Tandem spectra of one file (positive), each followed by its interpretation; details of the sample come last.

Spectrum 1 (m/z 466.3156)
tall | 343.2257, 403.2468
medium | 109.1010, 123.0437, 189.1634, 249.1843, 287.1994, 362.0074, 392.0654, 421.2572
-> Ion C26H44NO6+, likely [M+NH4]+ of C26H40O6; structure open. Elutes at 5.4 min.
Peak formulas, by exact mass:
109.1010 C8H13+
123.0437 C7H7O2+
189.1634 C14H21+
249.1843 C16H25O2+
287.1994 C19H27O2+ (C7H17NO4 lost)
403.2468 C24H35O5+ (C2H9NO lost)
421.2572 C24H37O6+ (C2H7N lost)

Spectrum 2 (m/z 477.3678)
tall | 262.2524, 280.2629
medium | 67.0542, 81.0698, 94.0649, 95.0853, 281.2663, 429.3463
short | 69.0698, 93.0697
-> Best ion formula, uncertain: C28H49N2O4+. Elutes at 7.3 min.
Peak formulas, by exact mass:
67.0542 C5H7+
69.0698 C5H9+
81.0698 C6H9+
93.0697 C7H9+
94.0649 C6H8N+
95.0853 C7H11+
262.2524 C18H32N+
280.2629 C18H34NO+ (C10H15NO3 lost)
429.3463 C27H45N2O2+ (CH4O2 lost)

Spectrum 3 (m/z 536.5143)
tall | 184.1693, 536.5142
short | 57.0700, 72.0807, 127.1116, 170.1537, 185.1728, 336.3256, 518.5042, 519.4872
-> Ion C33H66N3O2+, likely [M+H]+ of C33H65N3O2; structure open. Likely class: Fatty Acyls. Elutes at 7.9 min.
Chance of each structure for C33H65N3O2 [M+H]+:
CCCCCCCCC=CCCCCCCCC(=O)NCCCCNCCCNC(=O)CCCCCCC (in silico), p=8%
CCCCCCCCC=CCCCCCCCC(=O)NCCCCN(CCCN)C(=O)CCCCCCC (in silico), p=3%
not listed, p=89%
Peak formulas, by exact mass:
127.1116 C8H15O+
170.1537 C10H20NO+
184.1693 C11H22NO+
336.3256 C22H42NO+
536.5142 C33H66N3O2+ precursor

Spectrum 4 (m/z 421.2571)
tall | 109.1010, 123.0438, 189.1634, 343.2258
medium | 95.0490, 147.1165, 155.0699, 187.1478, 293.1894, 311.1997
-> Best ion formula, uncertain: C24H37O6+. Co-elutes with scan 1, which gives this ion as a fragment: possibly formed in the source. Elutes at 5.4 min.
Peak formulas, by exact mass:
95.0490 C6H7O+
109.1010 C8H13+
123.0438 C7H7O2+
147.1165 C11H15+
155.0699 C8H11O3+
187.1478 C14H19+
189.1634 C14H21+
293.1894 C21H25O+ (C3H12O5 lost)
311.1997 C21H27O2+ (C3H10O4 lost)
343.2258 C22H31O3+ (C2H6O3 lost)

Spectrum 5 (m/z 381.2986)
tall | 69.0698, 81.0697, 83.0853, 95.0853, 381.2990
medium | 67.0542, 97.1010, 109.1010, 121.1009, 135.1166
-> The ion is C23H41O4+. Likely class: Glycerolipids. Elutes at 6.9 min.
Peak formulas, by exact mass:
67.0542 C5H7+
69.0698 C5H9+
81.0697 C6H9+
83.0853 C6H11+
95.0853 C7H11+
97.1010 C7H13+
109.1010 C8H13+
135.1166 C10H15+
381.2990 C23H41O4+ precursor

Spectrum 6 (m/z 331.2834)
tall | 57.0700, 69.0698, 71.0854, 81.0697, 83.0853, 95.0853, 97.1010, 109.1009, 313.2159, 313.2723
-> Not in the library, but it fragments like Neodihydroprotolichesterinic acid (CC1C(=O)OC(CCCCCCCCCC(C)(C)C)C1C(=O)O) offset by +4.0313 = +H4. 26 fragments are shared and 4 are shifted. That gives C19H38O4 ([M+H]+). The scaffold is a hypothesis. Elutes at 6.9 min.
Peak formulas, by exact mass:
57.0700 C4H9+
69.0698 C5H9+
71.0854 C5H11+
81.0697 C6H9+
83.0853 C6H11+
95.0853 C7H11+
97.1010 C7H13+
109.1009 C8H13+
313.2723 C19H37O3+ (H2O lost)

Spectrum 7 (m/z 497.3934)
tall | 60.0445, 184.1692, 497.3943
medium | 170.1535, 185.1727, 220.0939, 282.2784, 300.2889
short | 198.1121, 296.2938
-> Level 4: C28H52N2O5 | [M+H]+. Elutes at 7.4 min.
Peak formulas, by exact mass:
60.0445 C2H6NO+
170.1535 C10H20NO+
184.1692 C11H22NO+
198.1121 C10H16NO3+
282.2784 C18H36NO+
296.2938 C19H38NO+
300.2889 C18H38NO2+ (C10H15NO3 lost)
497.3943 C28H53N2O5+ precursor

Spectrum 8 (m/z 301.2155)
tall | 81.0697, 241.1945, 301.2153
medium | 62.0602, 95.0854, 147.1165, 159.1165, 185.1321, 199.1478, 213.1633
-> The ion is C20H29O2+. Elutes at 7.0 min.
Chance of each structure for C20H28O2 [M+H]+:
CC12CC=C3C(CCC4=CCCCC43CC(=O)O)C1CCC2, p=24%
CC12CCC=CC1=CCC1C3CCCC3(CC(=O)O)CCC12, p=8%
CC1=CCCC2(C)C1CC1OC(=O)CC3C(C)=CCC2C13C, p=6%
C=CC1(C)C=C2CCC(C(=C)C)C3(C)CCC(=O)OC(C1)C23, p=3%
not listed, p=59%
Peak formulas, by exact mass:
81.0697 C6H9+
95.0854 C7H11+
147.1165 C11H15+ (C9H14O2 lost)
159.1165 C12H15+ (C8H14O2 lost)
185.1321 C14H17+ (C6H12O2 lost)
199.1478 C15H19+ (C5H10O2 lost)
213.1633 C16H21+ (C4H8O2 lost)
241.1945 C18H25+ (C2H4O2 lost)
301.2153 C20H29O2+ precursor

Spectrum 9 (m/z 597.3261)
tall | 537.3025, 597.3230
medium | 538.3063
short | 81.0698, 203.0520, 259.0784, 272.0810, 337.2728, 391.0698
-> Ion C29H50NaO11+, likely [M+Na]+ of C29H50O11; structure open. Elutes at 5.9 min.
Peak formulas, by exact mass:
337.2728 C21H37O3+
537.3025 C27H46NaO9+ (C2H4O2 lost)
597.3230 C29H50NaO11+ precursor

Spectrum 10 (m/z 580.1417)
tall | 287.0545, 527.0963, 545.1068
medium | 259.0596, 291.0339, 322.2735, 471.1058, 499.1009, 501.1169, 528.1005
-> Ion C29H26NO12+, likely [M+NH4]+ of C29H22O12; structure open. Elutes at 5.7 min.
Peak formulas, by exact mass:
259.0596 C14H11O5+
287.0545 C15H11O6+
291.0339 C10H11O10+
471.1058 C27H19O8+ (C2H7NO4 lost)
499.1009 C28H19O9+ (CH7NO3 lost)
501.1169 C28H21O9+ (CH5NO3 lost)
527.0963 C29H19O10+ (2 H2O + NH3 lost)
545.1068 C29H21O11+ (H2O + NH3 lost)

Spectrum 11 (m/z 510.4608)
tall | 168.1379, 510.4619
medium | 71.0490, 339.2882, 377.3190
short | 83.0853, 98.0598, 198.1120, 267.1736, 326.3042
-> Best formula C30H59N3O3 as [M+H]+; not identified further. Elutes at 6.8 min.
Peak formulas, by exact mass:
71.0490 C4H7O+
83.0853 C6H11+
98.0598 C5H8NO+
168.1379 C10H18NO+
198.1120 C10H16NO3+
267.1736 C19H23O+
326.3042 C20H40NO2+ (C10H20N2O lost)
339.2882 C21H39O3+ (C9H21N3 lost)
510.4619 C30H60N3O3+ precursor

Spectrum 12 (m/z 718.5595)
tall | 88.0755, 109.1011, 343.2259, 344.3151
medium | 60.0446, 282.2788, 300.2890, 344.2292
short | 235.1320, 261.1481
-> Ion C43H76NO7+; neutral C43H75NO7, RDBE 7; structure open. Elutes at 6.5 min.
Peak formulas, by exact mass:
60.0446 C2H6NO+
88.0755 C4H10NO+
109.1011 C8H13+
235.1320 C14H19O3+
261.1481 C16H21O3+
282.2788 C18H36NO+
300.2890 C18H38NO2+
343.2259 C22H31O3+
344.3151 C20H42NO3+

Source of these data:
Organism or sample type: Alternaria
Mass spectrometer: Q Exactive
Method: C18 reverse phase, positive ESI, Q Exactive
Time: 3 weeks
Material: fungal culture extract
Extract: ethyl acetate
Title: Chemical and Genetic Fungal Diversity
Tags: LCMS, ALTERNARIA
